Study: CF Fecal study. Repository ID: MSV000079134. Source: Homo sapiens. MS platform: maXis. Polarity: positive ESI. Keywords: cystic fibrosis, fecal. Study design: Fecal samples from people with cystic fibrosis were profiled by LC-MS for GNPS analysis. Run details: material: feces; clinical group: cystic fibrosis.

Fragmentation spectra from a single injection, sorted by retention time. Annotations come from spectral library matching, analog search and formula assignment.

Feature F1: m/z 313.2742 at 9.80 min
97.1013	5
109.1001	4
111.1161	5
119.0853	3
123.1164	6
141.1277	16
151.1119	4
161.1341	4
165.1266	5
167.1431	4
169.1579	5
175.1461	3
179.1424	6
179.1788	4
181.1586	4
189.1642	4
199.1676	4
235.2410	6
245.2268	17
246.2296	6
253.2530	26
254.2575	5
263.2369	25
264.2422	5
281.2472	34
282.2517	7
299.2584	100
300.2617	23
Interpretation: C19H37O3+; most likely C19H36O3 as [M+H]+. No structure assigned. Class: Fatty Acyls.
Annotated peaks: 97.1013 = C7H13+ | 109.1001 = C8H13+ | 111.1161 = C8H15+ | 123.1164 = C9H15+ | 141.1277 = C9H17O+ | 151.1119 = C10H15O+ | 165.1266 = C11H17O+ | 167.1431 = C11H19O+ | 169.1579 = C11H21O+ | 179.1788 = C13H23+ | 235.2410 = C17H31+ | 245.2268 = C18H29+ | 253.2530 = C17H33O+ | 263.2369 = C18H31O+ | 281.2472 = C18H33O2+ | 299.2584 = C18H35O3+
Candidates for C19H36O3 [M+H]+, with the chance of each: Methyl 10-oxooctadecanoate, CCCCCCCCC(=O)CCCCCCCCC(=O)OC: 44% | none of these: 56%

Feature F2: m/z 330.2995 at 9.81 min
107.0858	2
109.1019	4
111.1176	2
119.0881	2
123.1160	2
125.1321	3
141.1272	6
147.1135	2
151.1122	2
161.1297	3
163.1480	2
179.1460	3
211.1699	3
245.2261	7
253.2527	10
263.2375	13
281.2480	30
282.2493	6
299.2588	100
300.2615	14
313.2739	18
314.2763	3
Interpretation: Ion formula C19H40NO3+; adduct and structure open. Class: Fatty Acyls.
Annotated peaks: 141.1272 = C9H17O+ | 245.2261 = C18H29+ | 253.2527 = C17H33O+ | 263.2375 = C18H31O+ | 281.2480 = C18H33O2+ | 299.2588 = C18H35O3+ | 313.2739 = C19H37O3+

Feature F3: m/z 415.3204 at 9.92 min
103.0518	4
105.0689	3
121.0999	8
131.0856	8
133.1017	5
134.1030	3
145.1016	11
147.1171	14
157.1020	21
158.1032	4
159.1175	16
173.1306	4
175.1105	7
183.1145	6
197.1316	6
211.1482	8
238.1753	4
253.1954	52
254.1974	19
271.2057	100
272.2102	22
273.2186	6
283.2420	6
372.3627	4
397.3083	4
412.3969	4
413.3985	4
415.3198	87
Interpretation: C27H42O3, seen as [M+H]+. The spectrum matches diosgenin, CC1CCC2(OC1)OC1CC3C4CC=C5CC(O)CCC5(C)C4CCC3(C)C1C2C (MSI level 2). Belongs to Lipids and lipid-like molecules / Prenol lipids.
Annotated peaks: 105.0689 = C8H9+ | 131.0856 = C10H11+ | 133.1017 = C10H13+ | 145.1016 = C11H13+ | 147.1171 = C11H15+ | 157.1020 = C12H13+ | 159.1175 = C12H15+ | 175.1105 = C12H15O+ | 197.1316 = C15H17+ | 211.1482 = C16H19+ | 253.1954 = C19H25+ | 271.2057 = C19H27O+ | 283.2420 = C21H31+ | 415.3198 = precursor

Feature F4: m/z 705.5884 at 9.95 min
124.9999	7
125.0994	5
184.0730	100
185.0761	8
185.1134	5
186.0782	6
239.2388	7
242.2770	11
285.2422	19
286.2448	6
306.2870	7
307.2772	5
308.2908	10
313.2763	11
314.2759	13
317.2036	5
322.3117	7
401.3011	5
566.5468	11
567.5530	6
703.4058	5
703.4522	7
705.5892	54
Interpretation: sphingomyelin; SM 34:0;O2; C39H81N2O6P; [M+H]+.
Annotated peaks: 124.9999 = C2H6O4P+ | 184.0730 = C5H15NO4P+ | 285.2422 = C17H33O3+ | 322.3117 = C21H40NO+ | 566.5468 = C36H72NO3+ | 705.5892 = precursor

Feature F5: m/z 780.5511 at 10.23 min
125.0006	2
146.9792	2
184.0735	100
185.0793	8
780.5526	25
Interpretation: C44H79NO8P+; most likely C44H78NO8P as [M+H]+. No structure assigned. Class: Glycerophospholipids.
Annotated peaks: 184.0735 = C5H15NO4P+ | 780.5526 = precursor

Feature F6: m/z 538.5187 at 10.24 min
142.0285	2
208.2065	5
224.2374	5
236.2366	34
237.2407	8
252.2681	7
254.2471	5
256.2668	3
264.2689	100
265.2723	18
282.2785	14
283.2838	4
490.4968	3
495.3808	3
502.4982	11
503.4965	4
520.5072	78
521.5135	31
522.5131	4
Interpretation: Fragments are those of a ceramide. Mass fits Cer 34:1;O2, C34H67NO3, as [M+H]+. Sum composition; the individual chains are not resolved.
Annotated peaks: 208.2065 = C14H26N+ | 224.2374 = C15H30N+ | 236.2366 = C16H30N+ | 252.2681 = C17H34N+ | 254.2471 = C16H32NO+ | 264.2689 = C18H34N+ | 282.2785 = C18H36NO+ | 502.4982 = C34H64NO+ | 520.5072 = C34H66NO2+

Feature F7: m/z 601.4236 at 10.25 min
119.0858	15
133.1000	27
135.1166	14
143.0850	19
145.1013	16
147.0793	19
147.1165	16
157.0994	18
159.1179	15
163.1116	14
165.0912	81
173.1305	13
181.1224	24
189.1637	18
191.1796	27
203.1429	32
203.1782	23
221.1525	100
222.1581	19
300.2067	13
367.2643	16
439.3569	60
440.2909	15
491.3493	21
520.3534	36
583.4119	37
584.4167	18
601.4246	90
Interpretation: Ion formula C40H57O4+; adduct and structure open. Class: Prenol lipids.
Annotated peaks: 119.0858 = C9H11+ | 135.1166 = C10H15+ | 143.0850 = C11H11+ | 145.1013 = C11H13+ | 147.0793 = C10H11O+ | 147.1165 = C11H15+ | 163.1116 = C11H15O+ | 165.0912 = C10H13O2+ | 181.1224 = C11H17O2+ | 189.1637 = C14H21+ | 191.1796 = C14H23+ | 203.1429 = C14H19O+ | 203.1782 = C15H23+ | 221.1525 = C14H21O2+ | 300.2067 = C20H28O2+• | 367.2643 = C25H35O2+ | 439.3569 = C30H47O2+ | 440.2909 = C28H40O4+• | 491.3493 = C33H47O3+ | 520.3534 = C34H48O4+• | 583.4119 = C40H55O3+ | 601.4246 = precursor

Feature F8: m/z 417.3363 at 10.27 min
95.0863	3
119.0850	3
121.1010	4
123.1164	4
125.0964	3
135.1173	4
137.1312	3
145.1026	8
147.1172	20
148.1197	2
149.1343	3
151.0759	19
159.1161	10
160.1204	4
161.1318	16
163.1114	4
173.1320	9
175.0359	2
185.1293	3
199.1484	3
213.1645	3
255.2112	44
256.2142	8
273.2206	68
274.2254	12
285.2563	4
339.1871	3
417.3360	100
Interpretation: C27H44O3, [M+H]+: Tigogenin or an isomer (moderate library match). CC1CCC2(OC1)OC1CC3C4CCC5CC(O)CCC5(C)C4CCC3(C)C1C2C. Compound class: Lipids and lipid-like molecules > Prenol lipids.
Annotated peaks: 95.0863 = C7H11+ | 121.1010 = C9H13+ | 125.0964 = C8H13O+ | 135.1173 = C10H15+ | 147.1172 = C11H15+ | 159.1161 = C12H15+ | 161.1318 = C12H17+ | 173.1320 = C13H17+ | 255.2112 = C19H27+ | 273.2206 = C19H29O+ | 285.2563 = C21H33+ | 417.3360 = precursor

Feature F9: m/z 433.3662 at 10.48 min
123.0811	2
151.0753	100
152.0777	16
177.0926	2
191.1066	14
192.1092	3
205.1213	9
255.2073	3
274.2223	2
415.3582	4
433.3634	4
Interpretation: C28H49O3+; most likely C28H48O3 as [M+H]+. No structure assigned. Class: Prenol lipids.
Annotated peaks: 151.0753 = C9H11O2+ | 191.1066 = C12H15O2+ | 205.1213 = C13H17O2+ | 415.3582 = C28H47O2+ | 433.3634 = precursor
Candidates for C28H48O3 [M+H]+, with the chance of each: 13'-Hydroxy-gamma-tocopherol, Cc1c(O)cc2c(c1C)OC(C)(CCCC(C)CCCC(C)CCCC(C)CO)CC2: 30% | Cc1cc(O)c(C)c2c1OC(C)(CCCC(C)CCCC(C)CCCC(C)CO)CC2 (in silico): 4% | none of these: 66%

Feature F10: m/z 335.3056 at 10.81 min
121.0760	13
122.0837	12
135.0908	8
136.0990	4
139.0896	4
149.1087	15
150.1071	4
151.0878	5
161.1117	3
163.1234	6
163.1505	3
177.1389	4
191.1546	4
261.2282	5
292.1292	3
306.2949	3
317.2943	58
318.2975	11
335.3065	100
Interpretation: C21H39N2O+; most likely C21H38N2O as [M+H]+. No structure assigned.
Annotated peaks: 121.0760 = C7H9N2+ | 122.0837 = C7H10N2+• | 135.0908 = C8H11N2+ | 163.1234 = C10H15N2+ | 177.1389 = C11H17N2+ | 191.1546 = C12H19N2+ | 317.2943 = C21H37N2+ | 335.3065 = precursor

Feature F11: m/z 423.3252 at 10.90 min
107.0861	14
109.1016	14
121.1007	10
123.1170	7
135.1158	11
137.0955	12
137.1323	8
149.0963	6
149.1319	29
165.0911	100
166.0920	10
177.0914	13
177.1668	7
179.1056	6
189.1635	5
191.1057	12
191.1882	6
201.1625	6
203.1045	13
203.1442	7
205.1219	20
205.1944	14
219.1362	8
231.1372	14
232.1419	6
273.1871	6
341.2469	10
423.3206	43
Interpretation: Tentative composition C29H43O2+. Class: Prenol lipids.
Annotated peaks: 107.0861 = C8H11+ | 109.1016 = C8H13+ | 121.1007 = C9H13+ | 123.1170 = C9H15+ | 135.1158 = C10H15+ | 137.0955 = C9H13O+ | 137.1323 = C10H17+ | 149.0963 = C10H13O+ | 149.1319 = C11H17+ | 165.0911 = C10H13O2+ | 177.0914 = C11H13O2+ | 179.1056 = C11H15O2+ | 189.1635 = C14H21+ | 191.1057 = C12H15O2+ | 201.1625 = C15H21+ | 205.1219 = C13H17O2+ | 205.1944 = C15H25+ | 231.1372 = C15H19O2+ | 341.2469 = C23H33O2+ | 423.3206 = precursor
Candidates, with the chance of each: Vatiquinone, CC(C)=CCCC(C)=CCCC(C)=CCCC(C)(O)CCC1=C(C)C(=O)C(C)=C(C)C1=O as [M+H-H2O]+: 25% | CC(C)=CCCC(C)=CC=CC(C)=CCCC1(C)CCc2c(C)c(O)c(C)c(C)c2O1 as [M+H]+: 17% | none of these: 58%

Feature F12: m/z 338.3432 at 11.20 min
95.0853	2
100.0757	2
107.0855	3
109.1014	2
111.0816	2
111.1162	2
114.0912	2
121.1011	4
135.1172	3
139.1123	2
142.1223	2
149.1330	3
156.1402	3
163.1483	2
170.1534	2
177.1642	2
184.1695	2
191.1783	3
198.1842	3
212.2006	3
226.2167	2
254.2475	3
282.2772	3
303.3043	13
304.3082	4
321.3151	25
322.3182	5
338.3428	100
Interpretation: C22H44NO+; most likely C22H43NO as [M+H]+. No structure assigned. Class: Fatty Acyls.
Annotated peaks: 95.0853 = C7H11+ | 100.0757 = C5H10NO+ | 107.0855 = C8H11+ | 109.1014 = C8H13+ | 111.1162 = C8H15+ | 114.0912 = C6H12NO+ | 121.1011 = C9H13+ | 135.1172 = C10H15+ | 139.1123 = C9H15O+ | 142.1223 = C8H16NO+ | 149.1330 = C11H17+ | 163.1483 = C12H19+ | 170.1534 = C10H20NO+ | 177.1642 = C13H21+ | 184.1695 = C11H22NO+ | 198.1842 = C12H24NO+ | 212.2006 = C13H26NO+ | 226.2167 = C14H28NO+ | 254.2475 = C16H32NO+ | 282.2772 = C18H36NO+ | 303.3043 = C22H39+ | 321.3151 = C22H41O+ | 338.3428 = precursor

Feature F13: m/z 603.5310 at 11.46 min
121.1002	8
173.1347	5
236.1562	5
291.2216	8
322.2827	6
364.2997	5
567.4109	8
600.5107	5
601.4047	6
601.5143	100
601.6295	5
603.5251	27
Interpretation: Unknown.

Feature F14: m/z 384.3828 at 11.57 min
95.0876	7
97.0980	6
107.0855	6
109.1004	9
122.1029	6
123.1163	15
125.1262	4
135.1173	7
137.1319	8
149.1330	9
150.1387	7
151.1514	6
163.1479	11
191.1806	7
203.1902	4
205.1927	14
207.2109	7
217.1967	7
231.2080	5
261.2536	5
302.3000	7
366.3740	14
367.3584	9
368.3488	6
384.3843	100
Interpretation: Ion formula C24H50NO2+; adduct and structure open.
Annotated peaks: 107.0855 = C8H11+ | 109.1004 = C8H13+ | 123.1163 = C9H15+ | 135.1173 = C10H15+ | 137.1319 = C10H17+ | 149.1330 = C11H17+ | 163.1479 = C12H19+ | 207.2109 = C15H27+ | 366.3740 = C24H48NO+ | 367.3584 = C24H47O2+ | 384.3843 = precursor
Candidates for C24H49NO2 [M+H]+, with the chance of each: NAE 22:0, CCCCCCCCCCCCCCCCCCCCCC(=O)NCCO: 8% | none of these: 92%

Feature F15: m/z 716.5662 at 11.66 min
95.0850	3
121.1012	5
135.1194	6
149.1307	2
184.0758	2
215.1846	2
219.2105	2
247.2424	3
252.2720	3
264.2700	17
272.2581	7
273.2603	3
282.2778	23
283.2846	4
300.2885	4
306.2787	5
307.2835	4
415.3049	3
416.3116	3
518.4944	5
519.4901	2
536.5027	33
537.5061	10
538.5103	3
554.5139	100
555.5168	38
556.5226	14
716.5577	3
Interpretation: Lipid HexCer 34:0;O4 (C40H79NO10, [M+H-H2O]+); chains and positions are not fixed.
Annotated peaks: 121.1012 = C9H13+ | 264.2700 = C18H34N+ | 272.2581 = C16H34NO2+ | 282.2778 = C18H36NO+ | 300.2885 = C18H38NO2+ | 306.2787 = C20H36NO+ | 518.4944 = C34H64NO2+ | 536.5027 = C34H66NO3+ | 554.5139 = C34H68NO4+

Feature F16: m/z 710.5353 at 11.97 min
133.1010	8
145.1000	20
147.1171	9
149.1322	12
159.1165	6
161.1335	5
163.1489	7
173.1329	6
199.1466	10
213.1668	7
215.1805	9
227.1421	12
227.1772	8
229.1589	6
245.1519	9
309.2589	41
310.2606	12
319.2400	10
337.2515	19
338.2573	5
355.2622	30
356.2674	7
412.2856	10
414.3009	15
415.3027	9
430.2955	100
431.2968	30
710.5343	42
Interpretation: C44H72NO6+; most likely C44H71NO6 as [M+H]+. No structure assigned. Class: Steroids and steroid derivatives.
Annotated peaks: 133.1010 = C10H13+ | 147.1171 = C11H15+ | 149.1322 = C11H17+ | 159.1165 = C12H15+ | 163.1489 = C12H19+ | 173.1329 = C13H17+ | 215.1805 = C16H23+ | 227.1421 = C16H19O+ | 229.1589 = C16H21O+ | 309.2589 = C23H33+ | 319.2400 = C24H31+ | 337.2515 = C24H33O+ | 355.2622 = C24H35O2+ | 412.2856 = C26H38NO3+ | 414.3009 = C26H40NO3+ | 415.3027 = C23H43O6+ | 430.2955 = C26H40NO4+ | 710.5343 = precursor
Candidates for C44H71NO6 [M+H]+, with the chance of each: CCCCCC=CCC=CCCCCCCCC(=O)OC1CCC2(C)C(CCC3C2CC(=O)C2(C)C(C(C)CCC(=O)NCC(=O)O)CCC32)C1 (in silico): 16% | none of these: 84%

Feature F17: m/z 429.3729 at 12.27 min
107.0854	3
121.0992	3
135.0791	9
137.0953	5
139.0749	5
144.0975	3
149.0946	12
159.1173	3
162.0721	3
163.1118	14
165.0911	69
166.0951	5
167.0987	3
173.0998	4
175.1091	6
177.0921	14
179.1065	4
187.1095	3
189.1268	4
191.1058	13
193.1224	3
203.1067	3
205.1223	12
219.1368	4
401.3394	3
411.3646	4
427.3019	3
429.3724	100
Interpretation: Ion formula C29H49O2+; adduct and structure open. Class: Prenol lipids.
Annotated peaks: 107.0854 = C8H11+ | 137.0953 = C9H13O+ | 139.0749 = C8H11O2+ | 163.1118 = C11H15O+ | 165.0911 = C10H13O2+ | 179.1065 = C11H15O2+ | 189.1268 = C13H17O+ | 191.1058 = C12H15O2+ | 193.1224 = C12H17O2+ | 203.1067 = C13H15O2+ | 205.1223 = C13H17O2+ | 219.1368 = C14H19O2+ | 401.3394 = C27H45O2+ | 429.3724 = precursor

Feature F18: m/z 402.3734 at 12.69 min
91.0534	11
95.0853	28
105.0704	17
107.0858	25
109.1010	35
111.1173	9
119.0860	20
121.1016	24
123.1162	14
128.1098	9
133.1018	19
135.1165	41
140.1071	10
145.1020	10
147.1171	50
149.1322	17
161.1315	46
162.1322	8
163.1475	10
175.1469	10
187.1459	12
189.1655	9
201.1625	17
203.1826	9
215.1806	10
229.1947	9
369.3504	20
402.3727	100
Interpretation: C27H48NO+; most likely C27H47NO as [M+H]+. No structure assigned. Class: Steroids and steroid derivatives.
Annotated peaks: 91.0534 = C7H7+ | 95.0853 = C7H11+ | 105.0704 = C8H9+ | 107.0858 = C8H11+ | 109.1010 = C8H13+ | 111.1173 = C8H15+ | 119.0860 = C9H11+ | 121.1016 = C9H13+ | 123.1162 = C9H15+ | 133.1018 = C10H13+ | 135.1165 = C10H15+ | 140.1071 = C8H14NO+ | 145.1020 = C11H13+ | 147.1171 = C11H15+ | 149.1322 = C11H17+ | 161.1315 = C12H17+ | 163.1475 = C12H19+ | 175.1469 = C13H19+ | 201.1625 = C15H21+ | 215.1806 = C16H23+ | 229.1947 = C17H25+ | 402.3727 = precursor
Candidates for C27H47NO [M+H]+, with the chance of each: CC(C)CCCC(C)C1CCC2C3CC=C4CC(NO)CCC4(C)C3CCC12C: 28% | CNC(C)CCCC(C)C1CCC2C3CC=C4CC(O)CCC4(C)C3CCC12C: 6% | CC(C)CCCC(C)C1CCC2C3CC=C4CC(ON)CCC4(C)C3CCC12C: 5% | CC(C)CCCC(C)C1CCC2C3CC(=NO)C4CCCCC4(C)C3CCC12C: 4% | none of these: 57%

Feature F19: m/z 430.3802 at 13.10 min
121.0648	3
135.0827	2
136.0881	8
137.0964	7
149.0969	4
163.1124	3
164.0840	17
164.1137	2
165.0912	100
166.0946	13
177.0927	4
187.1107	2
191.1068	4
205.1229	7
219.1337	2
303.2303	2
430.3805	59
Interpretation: No annotation.

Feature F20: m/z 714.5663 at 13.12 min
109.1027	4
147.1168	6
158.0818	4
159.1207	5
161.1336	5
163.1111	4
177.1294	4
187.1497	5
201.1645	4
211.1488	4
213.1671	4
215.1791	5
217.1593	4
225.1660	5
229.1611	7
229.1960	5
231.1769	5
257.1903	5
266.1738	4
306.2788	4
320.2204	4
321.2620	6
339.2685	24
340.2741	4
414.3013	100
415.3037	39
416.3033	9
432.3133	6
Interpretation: C44H76NO6+; most likely C44H75NO6 as [M+H]+. No structure assigned. Class: Steroids and steroid derivatives.
Annotated peaks: 147.1168 = C11H15+ | 158.0818 = C7H12NO3+ | 211.1488 = C16H19+ | 215.1791 = C16H23+ | 217.1593 = C15H21O+ | 229.1960 = C17H25+ | 257.1903 = C18H25O+ | 320.2204 = C19H30NO3+ | 321.2620 = C17H37O5+ | 339.2685 = C24H35O+ | 414.3013 = C26H40NO3+ | 432.3133 = C26H42NO4+
Candidates for C44H75NO6 [M+H]+, with the chance of each: CCCCCCCCC=CCCCCCCCC(=O)OC1CCC2(C)C(CCC3C2CC(O)C2(C)C(C(C)CCC(=O)NCC(=O)O)CCC32)C1 (in silico): 14% | none of these: 86%

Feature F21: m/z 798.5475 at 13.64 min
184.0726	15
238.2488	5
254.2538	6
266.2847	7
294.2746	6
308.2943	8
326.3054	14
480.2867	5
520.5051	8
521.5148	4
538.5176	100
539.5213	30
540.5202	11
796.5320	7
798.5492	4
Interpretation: C40H81NO12P+; most likely C40H80NO12P as [M+H]+. No structure assigned. Class: Sphingolipids.
Annotated peaks: 184.0726 = C5H15NO4P+ | 266.2847 = C18H36N+ | 308.2943 = C20H38NO+ | 326.3054 = C20H40NO2+ | 520.5051 = C34H66NO2+ | 538.5176 = C34H68NO3+ | 798.5492 = precursor
